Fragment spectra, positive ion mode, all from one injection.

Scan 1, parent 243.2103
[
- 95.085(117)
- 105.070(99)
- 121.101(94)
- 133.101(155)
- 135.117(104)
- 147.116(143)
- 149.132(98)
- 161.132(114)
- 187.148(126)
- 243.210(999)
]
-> Assigned ions: 187.148 C14H19+, 147.116 C11H15+, 133.101 C10H13+, 95.085 C7H11+. The ion is C18H27+. Estimated probability 1.00. Observed at 5.3 min.

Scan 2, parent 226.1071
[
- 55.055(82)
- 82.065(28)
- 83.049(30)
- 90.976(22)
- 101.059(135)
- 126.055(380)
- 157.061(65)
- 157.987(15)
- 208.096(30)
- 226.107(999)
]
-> Fragment formulas: 126.055 C6H8NO2+, 101.059 C5H9O2+. Tentative composition C11H16NO4+. Estimated probability 0.63. Observed at 0.7 min.
Candidates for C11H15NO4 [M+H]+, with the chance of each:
  5-(3-hydroxy-2-methyl-4-oxo-1-pyridinyl)pentanoic acid, Cc1c(O)c(=O)ccn1CCCCC(=O)O 0.35
  none of these 0.65

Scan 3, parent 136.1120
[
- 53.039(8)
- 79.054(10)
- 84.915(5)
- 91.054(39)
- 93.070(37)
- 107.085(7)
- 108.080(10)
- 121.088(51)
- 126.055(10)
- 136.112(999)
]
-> The ion is C9H14N+. Estimated probability 1.00. Observed at 2.9 min.

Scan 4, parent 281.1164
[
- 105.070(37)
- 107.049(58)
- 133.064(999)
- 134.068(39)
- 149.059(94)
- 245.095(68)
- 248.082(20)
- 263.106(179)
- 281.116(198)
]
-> The ion is C18H17O3+. Class: Furanoid lignans. Estimated probability 0.98. Observed at 4.2 min.

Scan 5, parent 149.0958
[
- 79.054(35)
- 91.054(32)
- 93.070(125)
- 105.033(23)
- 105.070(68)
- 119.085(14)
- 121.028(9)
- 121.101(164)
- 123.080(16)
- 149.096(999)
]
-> Assigned ions: 121.101 C9H13+, 105.070 C8H9+, 93.070 C7H9+, 79.054 C6H7+. The ion is C10H13O+. Estimated probability 1.00. Observed at 5.8 min.

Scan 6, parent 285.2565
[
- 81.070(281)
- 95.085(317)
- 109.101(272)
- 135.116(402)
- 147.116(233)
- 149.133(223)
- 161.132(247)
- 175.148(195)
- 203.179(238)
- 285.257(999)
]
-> The ion is C21H33+. Class: Steroids and steroid derivatives. Estimated probability 1.00. Observed at 6.0 min.
Candidates, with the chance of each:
  pregnanediol, CC(O)C1CCC2C3CCC4CC(O)CCC4(C)C3CCC12C as [M+H-2H2O]+ 0.46
  5alpha-pregnene-3beta-ol, C=CC1CCC2C3CCC4CC(O)CCC4(C)C3CCC12C as [M+H-H2O]+ 0.04
  none of these 0.50

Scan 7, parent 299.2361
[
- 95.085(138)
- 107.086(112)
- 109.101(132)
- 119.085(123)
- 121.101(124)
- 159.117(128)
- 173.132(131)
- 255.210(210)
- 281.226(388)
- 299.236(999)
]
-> The ion is C21H31O+. Class: Steroids and steroid derivatives. Estimated probability 1.00. Observed at 4.9 min.
Candidates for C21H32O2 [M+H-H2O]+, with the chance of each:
  5beta-pregnan-3,20-dione, CC(=O)C1CCC2C3CCC4CC(=O)CCC4(C)C3CCC12C 0.22
  CC(=O)C1CCC2C3CC=C4CCCCC4(C)C3C(O)CC12C 0.07
  CC(=O)C1CCC2C3CCC4CC=CCC4(C)C3CC(O)C12C (in silico) 0.03
  none of these 0.68

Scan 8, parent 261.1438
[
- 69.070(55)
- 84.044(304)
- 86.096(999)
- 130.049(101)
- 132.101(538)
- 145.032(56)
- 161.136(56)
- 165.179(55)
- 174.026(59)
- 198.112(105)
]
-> Level 2: gamma-Glutamylleucine | C11H20N2O5 | [M+H]+ | OC(CCC(N)C(=O)O)=NC(CC(C)C)C(=O)O Isomers are not excluded. Class: Carboxylic acids and derivatives. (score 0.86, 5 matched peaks). Observed at 0.9 min.

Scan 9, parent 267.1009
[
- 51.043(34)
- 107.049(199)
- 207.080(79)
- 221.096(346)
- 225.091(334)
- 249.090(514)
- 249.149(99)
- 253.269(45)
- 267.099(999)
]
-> Unknown. Observed at 3.4 min.

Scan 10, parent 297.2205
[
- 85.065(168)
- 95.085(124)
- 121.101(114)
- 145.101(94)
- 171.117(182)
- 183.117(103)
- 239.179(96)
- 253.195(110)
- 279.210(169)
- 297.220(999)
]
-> Peaks explained: 279.210 C21H27+, 171.117 C13H15+, 95.085 C7H11+, 85.065 C5H9O+. The ion is C21H29O+. Class: Steroids and steroid derivatives. Estimated probability 0.96. Observed at 4.8 min.

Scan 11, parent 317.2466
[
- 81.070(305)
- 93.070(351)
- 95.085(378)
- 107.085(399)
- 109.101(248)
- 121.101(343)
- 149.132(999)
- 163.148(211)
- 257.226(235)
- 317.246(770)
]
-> The ion is C21H33O2+. Estimated probability 1.00. Observed at 5.3 min.

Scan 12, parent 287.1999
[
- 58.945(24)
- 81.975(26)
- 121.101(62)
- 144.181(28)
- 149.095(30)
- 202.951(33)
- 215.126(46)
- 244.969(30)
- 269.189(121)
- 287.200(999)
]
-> The ion is C19H27O2+. Estimated probability 0.93. Observed at 2.9 min.
Candidates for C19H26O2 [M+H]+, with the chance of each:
  CC12CCC3C(CCC4CCCC(=O)C43C)C1=CC=C2O 0.16
  androst-5-ene-3,17-dione, CC12CCC3C(CC=C4CC(=O)CCC43C)C1CCC2=O 0.06
  CC12CCC3C(CC=C4CC(O)CCC43C)C1=CCC2=O 0.05
  none of these 0.73

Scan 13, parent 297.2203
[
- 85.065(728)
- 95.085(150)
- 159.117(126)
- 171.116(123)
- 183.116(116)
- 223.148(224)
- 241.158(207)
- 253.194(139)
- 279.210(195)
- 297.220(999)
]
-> The ion is C21H29O+. Class: Steroids and steroid derivatives. Estimated probability 0.96. Observed at 5.1 min.

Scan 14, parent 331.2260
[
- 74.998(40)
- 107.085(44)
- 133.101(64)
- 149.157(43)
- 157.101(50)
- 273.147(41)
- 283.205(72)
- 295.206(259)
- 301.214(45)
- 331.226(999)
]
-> Fragments: 295.206 C21H27O+, 283.205 C20H27O+. The ion is C21H31O3+. Estimated probability 0.99. Observed at 3.9 min.
Candidates, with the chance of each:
  CC(=O)C1CC(O)CC2=CCC3C4CCC(=O)C4(C)CCC3C21C as [M+H]+ 0.09
  CC(=O)C1CCC2C3C(O)C=C4CC(O)CCC4(C)C3C(O)CC12C as [M+H-H2O]+ 0.05
  CC12CCC(O)CC1=CCC1C2CCC2(C)C1CCC21OCC1=O as [M+H]+ 0.05
  none of these 0.81

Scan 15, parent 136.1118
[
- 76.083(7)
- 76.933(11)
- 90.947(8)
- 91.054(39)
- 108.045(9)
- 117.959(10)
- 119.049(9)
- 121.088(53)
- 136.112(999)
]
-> The ion is C9H14N+. Estimated probability 1.00. Observed at 0.8 min.

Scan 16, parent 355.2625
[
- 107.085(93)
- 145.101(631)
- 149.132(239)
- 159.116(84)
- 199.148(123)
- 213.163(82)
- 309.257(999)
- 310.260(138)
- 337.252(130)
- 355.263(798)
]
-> The ion is C24H35O2+. Class: Steroids and steroid derivatives. Estimated probability 1.00. Observed at 5.4 min.

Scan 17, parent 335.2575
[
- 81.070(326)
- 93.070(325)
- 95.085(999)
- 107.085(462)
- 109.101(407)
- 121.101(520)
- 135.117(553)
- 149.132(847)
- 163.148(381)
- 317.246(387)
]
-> Main product ions: 149.132 C11H17+, 95.085 C7H11+. The ion is C21H35O3+. Estimated probability 1.00. Observed at 4.5 min.

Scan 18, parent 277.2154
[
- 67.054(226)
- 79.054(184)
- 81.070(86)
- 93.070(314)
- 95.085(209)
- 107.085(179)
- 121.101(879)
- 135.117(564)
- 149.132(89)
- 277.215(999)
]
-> The ion is C18H29O2+. Class: Fatty Acyls. Estimated probability 1.00. Observed at 6.2 min.

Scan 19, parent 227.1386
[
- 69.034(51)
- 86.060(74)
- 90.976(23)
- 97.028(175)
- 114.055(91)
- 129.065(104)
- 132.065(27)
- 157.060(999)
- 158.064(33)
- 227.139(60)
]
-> Ion C11H19N2O3+, likely [M+H]+ of C11H18N2O3; structure open. Class: Azolidines. Estimated probability 1.00. Observed at 4.0 min.
Candidates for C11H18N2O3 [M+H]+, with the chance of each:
  pentobarbital, CCCC(C)C1(CC)C(=O)NC(=O)NC1=O 0.30
  5-ethyl-5-pentan-3-yl-1,3-diazinane-2,4,6-trione, CCC(CC)C1(CC)C(=O)NC(=O)NC1=O 0.07
  Amobarbital, CCC1(CCC(C)C)C(=O)N=C(O)NC1=O 0.04
  5-ethyl-5-(2-methylbutan-2-yl)-1,3-diazinane-2,4,6-trione, CCC(C)(C)C1(CC)C(=O)NC(=O)NC1=O 0.03
  none of these 0.56

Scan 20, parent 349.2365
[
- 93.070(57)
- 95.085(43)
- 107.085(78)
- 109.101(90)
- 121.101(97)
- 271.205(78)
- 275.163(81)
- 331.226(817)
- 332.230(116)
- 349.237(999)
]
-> Ion C21H33O4+, likely [M+H]+ of C21H32O4; structure open. Class: Prenol lipids. Estimated probability 0.96. Observed at 5.2 min.
Candidates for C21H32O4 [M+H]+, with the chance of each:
  Alfadolone, CC12CC(=O)C3C(CCC4CC(O)CCC43C)C1CCC2C(=O)CO 0.40
  CC(=O)C1(O)CCC2C3CCC4CC(O)CCC4(C)C3C(=O)CC21C 0.06
  none of these 0.54

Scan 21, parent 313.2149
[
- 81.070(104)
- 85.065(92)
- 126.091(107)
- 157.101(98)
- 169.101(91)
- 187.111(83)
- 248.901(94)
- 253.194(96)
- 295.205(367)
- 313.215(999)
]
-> Fragments: 295.205 C21H27O+, 81.070 C6H9+. The ion is C21H29O2+. Estimated probability 0.90. Observed at 3.4 min.
Candidates, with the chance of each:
  dydrogesterone, CC(=O)C1CCC2C3C=CC4=CC(=O)CCC4(C)C3CCC12C as [M+H]+ 0.23
  6beta-hydroxyprogesterone, CC(=O)C1CCC2C3CC(O)C4=CC(=O)CCC4(C)C3CCC12C as [M+H-H2O]+ 0.04
  CC1(C)CC2=C3C=CC4(C)C(CCC4(C)O)C3CCC2=CC1=O as [M+H]+ 0.03
  none of these 0.70

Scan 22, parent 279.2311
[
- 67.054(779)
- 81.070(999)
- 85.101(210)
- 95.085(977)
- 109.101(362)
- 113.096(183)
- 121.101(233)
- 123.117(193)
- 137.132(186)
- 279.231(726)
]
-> The ion is C18H31O2+. Class: Fatty Acyls. Estimated probability 1.00. Observed at 4.6 min.

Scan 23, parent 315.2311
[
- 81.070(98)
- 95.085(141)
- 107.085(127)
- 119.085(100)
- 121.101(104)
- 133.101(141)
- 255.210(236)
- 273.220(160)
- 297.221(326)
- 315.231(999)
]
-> Fragments: 297.221 C21H29O+, 273.220 C19H29O+, 255.210 C19H27+, 95.085 C7H11+. The ion is C21H31O2+. Class: Steroids and steroid derivatives. Estimated probability 1.00. Observed at 4.8 min.
Candidates, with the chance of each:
  5beta-pregn-11-ene-3,20-dione, CC(=O)C1CCC2C3CCC4CC(=O)CCC4(C)C3C=CC12C as [M+H]+ 0.37
  5beta-dihydrodeoxycorticosterone, CC12CCC(=O)CC1CCC1C2CCC2(C)C(C(=O)CO)CCC12 as [M+H-H2O]+ 0.04
  none of these 0.59

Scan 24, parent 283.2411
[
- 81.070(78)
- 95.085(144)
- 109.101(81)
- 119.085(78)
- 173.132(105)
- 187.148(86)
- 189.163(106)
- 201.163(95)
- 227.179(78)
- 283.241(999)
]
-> The ion is C21H31+. Estimated probability 0.95. Observed at 6.6 min.
Candidates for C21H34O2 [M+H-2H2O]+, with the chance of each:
  C=CC1CCC2C3C(O)CC4CC(O)CCC4(C)C3CCC12C 0.16
  C=CC1CCC2C3CCC4CC(O)CCC4(C)C3CC(O)C12C 0.09
  none of these 0.75

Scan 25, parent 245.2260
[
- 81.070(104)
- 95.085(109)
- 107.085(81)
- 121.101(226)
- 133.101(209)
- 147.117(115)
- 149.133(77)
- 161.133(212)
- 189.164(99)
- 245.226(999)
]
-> Main product ions: 161.133 C12H17+, 121.101 C9H13+. The ion is C18H29+. Estimated probability 1.00. Observed at 6.5 min.

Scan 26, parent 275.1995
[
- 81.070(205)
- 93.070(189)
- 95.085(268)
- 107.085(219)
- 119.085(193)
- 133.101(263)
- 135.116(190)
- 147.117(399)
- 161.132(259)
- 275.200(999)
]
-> Peaks explained: 147.117 C11H15+, 95.085 C7H11+. The ion is C18H27O2+. Class: Fatty Acyls. Estimated probability 1.00. Observed at 5.7 min.

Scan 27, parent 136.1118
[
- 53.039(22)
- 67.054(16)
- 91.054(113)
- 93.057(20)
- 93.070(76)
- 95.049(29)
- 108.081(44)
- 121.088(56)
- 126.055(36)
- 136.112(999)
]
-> The ion is C9H14N+. Estimated probability 1.00. Observed at 3.4 min.

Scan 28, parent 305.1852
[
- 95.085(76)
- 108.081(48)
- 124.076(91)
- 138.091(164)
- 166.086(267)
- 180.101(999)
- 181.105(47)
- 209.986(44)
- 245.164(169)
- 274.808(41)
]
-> The ion is C17H25N2O3+. Estimated probability 0.98. Observed at 3.5 min.

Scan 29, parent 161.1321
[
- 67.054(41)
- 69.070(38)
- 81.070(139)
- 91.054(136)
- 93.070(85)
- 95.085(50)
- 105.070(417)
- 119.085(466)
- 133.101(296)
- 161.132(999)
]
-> The ion is C12H17+. Estimated probability 0.99. Observed at 5.8 min.

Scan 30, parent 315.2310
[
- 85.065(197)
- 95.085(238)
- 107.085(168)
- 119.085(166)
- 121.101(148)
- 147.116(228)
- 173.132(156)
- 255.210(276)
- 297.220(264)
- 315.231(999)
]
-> The ion is C21H31O2+. Class: Steroids and steroid derivatives. Estimated probability 1.00. Observed at 5.0 min.

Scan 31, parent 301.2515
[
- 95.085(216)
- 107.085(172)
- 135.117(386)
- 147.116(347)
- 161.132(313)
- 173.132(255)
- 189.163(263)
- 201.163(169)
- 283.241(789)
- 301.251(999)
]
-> The ion is C21H33O+. Class: Steroids and steroid derivatives. Estimated probability 1.00. Observed at 6.6 min.

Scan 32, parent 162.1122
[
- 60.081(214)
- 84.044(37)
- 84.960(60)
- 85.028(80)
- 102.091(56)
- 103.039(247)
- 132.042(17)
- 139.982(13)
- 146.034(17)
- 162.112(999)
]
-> The ion is C7H16NO3+. Estimated probability 1.00. Observed at 0.5 min.

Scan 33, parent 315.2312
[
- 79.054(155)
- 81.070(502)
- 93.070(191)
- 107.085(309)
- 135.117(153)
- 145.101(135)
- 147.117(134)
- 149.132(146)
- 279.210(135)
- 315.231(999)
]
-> The ion is C21H31O2+. Class: Steroids and steroid derivatives. Estimated probability 1.00. Observed at 6.5 min.

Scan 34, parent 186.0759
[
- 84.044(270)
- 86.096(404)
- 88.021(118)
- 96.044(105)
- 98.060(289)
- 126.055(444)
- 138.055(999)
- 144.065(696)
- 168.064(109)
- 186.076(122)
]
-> The ion is C8H12NO4+. Estimated probability 1.00. Observed at 0.5 min.

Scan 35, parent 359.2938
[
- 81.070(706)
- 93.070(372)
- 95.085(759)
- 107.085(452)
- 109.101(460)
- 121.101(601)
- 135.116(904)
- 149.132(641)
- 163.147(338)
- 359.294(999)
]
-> C24H40O3, seen as [M+H-H2O]+. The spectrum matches Lithocholic acid, CC(CCC(=O)O)C1CCC2C3CCC4CC(O)CCC4(C)C3CCC12C (MSI level 2). Belongs to Lipids and lipid-like molecules > Steroids and steroid derivatives. Observed at 6.8 min.

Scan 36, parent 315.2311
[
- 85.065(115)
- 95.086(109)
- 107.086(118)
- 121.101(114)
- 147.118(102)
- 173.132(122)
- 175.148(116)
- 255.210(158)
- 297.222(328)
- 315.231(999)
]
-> The ion is C21H31O2+. Class: Steroids and steroid derivatives. Estimated probability 1.00. Observed at 5.9 min.

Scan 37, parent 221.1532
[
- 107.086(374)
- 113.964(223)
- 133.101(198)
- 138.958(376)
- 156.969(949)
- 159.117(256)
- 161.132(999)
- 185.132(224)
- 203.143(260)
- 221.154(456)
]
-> Fragment formulas: 203.143 C14H19O+, 185.132 C14H17+, 161.132 C12H17+, 159.117 C12H15+, 133.101 C10H13+, 107.086 C8H11+. Ion C14H21O2+, likely [M+H]+ of C14H20O2; structure open. Estimated probability 0.90. Observed at 5.2 min.
Candidates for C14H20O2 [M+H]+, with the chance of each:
  C=C1CCCC2(C)CC3OC(=O)CC3CC12 0.10
  none of these 0.90

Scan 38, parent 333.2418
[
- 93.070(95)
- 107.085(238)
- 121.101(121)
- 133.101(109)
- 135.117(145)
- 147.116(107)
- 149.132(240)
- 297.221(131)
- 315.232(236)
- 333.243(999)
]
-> Fragment formulas: 149.132 C11H17+, 107.085 C8H11+. Level 3: related to the [M+H-H2O]+ ion of ChenoDeoxyCholic acid, CC(CCC(=O)O)C1CCC2C3C(O)CC4CC(O)CCC4(C)C3CCC12C, with -C3H6 (-42.0470 Da). Ion formula C21H33O3+. Treat the relationship as a lead only. Observed at 4.2 min.

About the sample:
Source: Rattus
MS platform: Q Exactive
Preparation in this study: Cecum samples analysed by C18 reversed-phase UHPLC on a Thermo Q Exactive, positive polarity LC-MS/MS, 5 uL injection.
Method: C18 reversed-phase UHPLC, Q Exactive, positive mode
Material: cecum
Dataset: SEED - Rat Cecum
Keywords: SEED, CMI, rat, cecum
